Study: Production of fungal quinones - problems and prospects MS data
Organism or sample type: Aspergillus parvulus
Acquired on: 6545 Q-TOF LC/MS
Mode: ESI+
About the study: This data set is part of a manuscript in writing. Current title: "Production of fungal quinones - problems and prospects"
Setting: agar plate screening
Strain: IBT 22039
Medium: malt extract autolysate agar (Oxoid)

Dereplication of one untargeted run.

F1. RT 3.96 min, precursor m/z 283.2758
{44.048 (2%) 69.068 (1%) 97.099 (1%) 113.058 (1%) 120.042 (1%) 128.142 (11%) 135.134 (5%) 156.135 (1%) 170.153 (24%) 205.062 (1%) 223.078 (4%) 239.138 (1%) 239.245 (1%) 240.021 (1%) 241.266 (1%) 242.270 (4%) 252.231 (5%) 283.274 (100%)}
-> Likely formula C17H34N2O ([M+H]+, ion C17H35N2O+).
Peak formulas, by exact mass: 44.048 C2H6N+; 128.142 C8H18N+ (C9H17NO lost); 170.153 C10H20NO+ (C7H15N lost); 252.231 C16H30NO+ (CH5N lost); 283.274 C17H35N2O+ (precursor)

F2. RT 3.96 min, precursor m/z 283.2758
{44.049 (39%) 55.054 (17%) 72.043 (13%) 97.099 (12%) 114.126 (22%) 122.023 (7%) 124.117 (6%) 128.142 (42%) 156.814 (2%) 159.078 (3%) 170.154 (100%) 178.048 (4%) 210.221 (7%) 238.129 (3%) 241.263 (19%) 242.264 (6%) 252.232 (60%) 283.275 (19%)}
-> Likely formula C17H34N2O ([M+H]+, ion C17H35N2O+).
Peak formulas, by exact mass: 44.049 C2H6N+; 55.054 C4H7+; 72.043 C3H6NO+; 114.126 C7H16N+ (C10H19NO lost); 128.142 C8H18N+ (C9H17NO lost); 170.154 C10H20NO+ (C7H15N lost); 210.221 C14H28N+ (C3H7NO lost); 241.263 C15H33N2+ (C2H2O lost); 252.232 C16H30NO+ (CH5N lost); 283.275 C17H35N2O+ (precursor)

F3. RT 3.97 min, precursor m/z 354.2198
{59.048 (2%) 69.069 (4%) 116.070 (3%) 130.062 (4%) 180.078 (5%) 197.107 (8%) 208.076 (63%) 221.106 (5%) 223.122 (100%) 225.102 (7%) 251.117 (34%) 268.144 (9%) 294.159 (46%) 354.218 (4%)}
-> Likely formula C21H27N3O2 ([M+H]+, ion C21H28N3O2+). Likely class: Ergoline and derivatives.
Ranked candidates for C21H27N3O2 [M+H]+: CC(C)OC(C)NC(=O)C1C=C2c3cccc4[nH]cc(c34)CC2N(C)C1 (in silico) (0.12); CCCOC(C)NC(=O)C1C=C2c3cccc4[nH]cc(c34)CC2N(C)C1 (in silico) (0.06); something else (0.82)
Peak formulas, by exact mass: 197.107 C13H13N2+ (C8H15NO2 lost); 208.076 C14H10NO+ (C7H18N2O lost); 221.106 C15H13N2+ (C6H15NO2 lost); 223.122 C15H15N2+ (C6H13NO2 lost); 251.117 C16H15N2O+ (C5H13NO lost); 294.159 C18H20N3O+ (C3H8O lost); 354.218 C21H28N3O2+ (precursor)

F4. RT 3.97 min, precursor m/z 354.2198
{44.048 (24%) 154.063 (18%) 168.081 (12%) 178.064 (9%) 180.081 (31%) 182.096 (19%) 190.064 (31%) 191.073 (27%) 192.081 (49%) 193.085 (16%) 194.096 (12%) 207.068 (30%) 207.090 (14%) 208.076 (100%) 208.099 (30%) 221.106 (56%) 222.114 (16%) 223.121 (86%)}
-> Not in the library, but it fragments like Methylergonovine (CCC(CO)NC(=O)C1C=C2c3cccc4[nH]cc(c34)CC2N(C)C1) offset by +14.0157 = +CH2. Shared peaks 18, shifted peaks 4. Ion C21H28N3O2+, neutral C21H27N3O2. The formula is firmer than the structure.
Peak formulas, by exact mass: 154.063 C11H8N+; 168.081 C12H10N+ (C9H18N2O2 lost); 178.064 C13H8N+ (C8H20N2O2 lost); 182.096 C13H12N+ (C8H16N2O2 lost); 190.064 C14H8N+ (C7H20N2O2 lost); 191.073 C14H9N+•; 192.081 C14H10N+ (C7H18N2O2 lost); 194.096 C14H12N+ (C7H16N2O2 lost); 207.090 C14H11N2+ (C7H17NO2 lost); 208.076 C14H10NO+ (C7H18N2O lost); 208.099 C14H12N2+•; 221.106 C15H13N2+ (C6H15NO2 lost); 222.114 C15H14N2+•; 223.121 C15H15N2+ (C6H13NO2 lost)

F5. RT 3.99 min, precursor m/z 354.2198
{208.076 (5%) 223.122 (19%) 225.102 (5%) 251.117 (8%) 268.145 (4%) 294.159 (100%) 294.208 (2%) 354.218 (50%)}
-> Likely formula C21H27N3O2 ([M+H]+, ion C21H28N3O2+).
Ranked candidates for C21H27N3O2 [M+H]+: CC(C)OC(C)NC(=O)C1C=C2c3cccc4[nH]cc(c34)CC2N(C)C1 (in silico) (0.21); something else (0.79)
Peak formulas, by exact mass: 208.076 C14H10NO+ (C7H18N2O lost); 223.122 C15H15N2+ (C6H13NO2 lost); 225.102 C14H13N2O+ (C7H15NO lost); 251.117 C16H15N2O+ (C5H13NO lost); 354.218 C21H28N3O2+ (precursor)

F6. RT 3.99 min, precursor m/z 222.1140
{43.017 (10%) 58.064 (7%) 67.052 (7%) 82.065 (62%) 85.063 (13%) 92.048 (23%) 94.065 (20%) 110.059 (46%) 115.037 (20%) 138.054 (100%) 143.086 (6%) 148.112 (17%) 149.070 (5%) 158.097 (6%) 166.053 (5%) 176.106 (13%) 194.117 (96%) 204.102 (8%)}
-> Ion formula C12H16NO3+; adduct and structure open.
Peak formulas, by exact mass: 43.017 C2H3O+ (C10H13NO2 lost); 58.064 C3H8N+ (C9H8O3 lost); 82.065 C5H8N+ (C7H8O3 lost); 92.048 C6H6N+ (C6H10O3 lost); 94.065 C6H8N+ (C6H8O3 lost); 110.059 C6H8NO+ (C6H8O2 lost); 115.037 C5H7O3+ (C7H9N lost); 138.054 C7H8NO2+ (C5H8O lost); 143.086 C11H11+ (CH5NO3 lost); 148.112 C10H14N+ (C2H2O3 lost); 176.106 C11H14NO+ (CH2O2 lost); 194.117 C11H16NO2+ (CO lost); 204.102 C12H14NO2+ (H2O lost)

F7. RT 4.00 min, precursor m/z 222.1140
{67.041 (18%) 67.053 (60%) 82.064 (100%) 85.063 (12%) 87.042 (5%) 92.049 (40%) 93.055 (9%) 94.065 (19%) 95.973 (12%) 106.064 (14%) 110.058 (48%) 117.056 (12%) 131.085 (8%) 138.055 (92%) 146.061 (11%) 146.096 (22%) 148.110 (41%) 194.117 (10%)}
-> Likely formula C12H15NO3 ([M+H]+, ion C12H16NO3+).
Peak formulas, by exact mass: 67.053 C5H7+ (C7H9NO3 lost); 82.064 C5H8N+ (C7H8O3 lost); 85.063 C5H9O+ (C7H7NO2 lost); 92.049 C6H6N+ (C6H10O3 lost); 94.065 C6H8N+ (C6H8O3 lost); 106.064 C7H8N+ (C5H8O3 lost); 117.056 C8H7N+•; 131.085 C10H11+ (C2H5NO3 lost); 138.055 C7H8NO2+ (C5H8O lost); 146.096 C10H12N+ (C2H4O3 lost); 148.110 C10H14N+ (C2H2O3 lost); 194.117 C11H16NO2+ (CO lost)

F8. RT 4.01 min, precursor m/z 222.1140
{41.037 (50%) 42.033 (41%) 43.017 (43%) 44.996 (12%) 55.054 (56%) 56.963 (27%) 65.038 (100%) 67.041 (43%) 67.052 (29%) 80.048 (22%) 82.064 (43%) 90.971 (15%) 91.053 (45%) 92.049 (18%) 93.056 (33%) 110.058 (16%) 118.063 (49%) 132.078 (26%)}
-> Likely formula C12H15NO3 ([M+H]+, ion C12H16NO3+).
Peak formulas, by exact mass: 41.037 C3H5+ (C9H11NO3 lost); 42.033 C2H4N+ (C10H12O3 lost); 43.017 C2H3O+ (C10H13NO2 lost); 44.996 CHO2+ (C11H15NO lost); 55.054 C4H7+ (C8H9NO3 lost); 65.038 C5H5+ (C7H11NO3 lost); 80.048 C5H6N+ (C7H10O3 lost); 82.064 C5H8N+ (C7H8O3 lost); 91.053 C7H7+ (C5H9NO3 lost); 92.049 C6H6N+ (C6H10O3 lost); 93.056 C6H7N+•
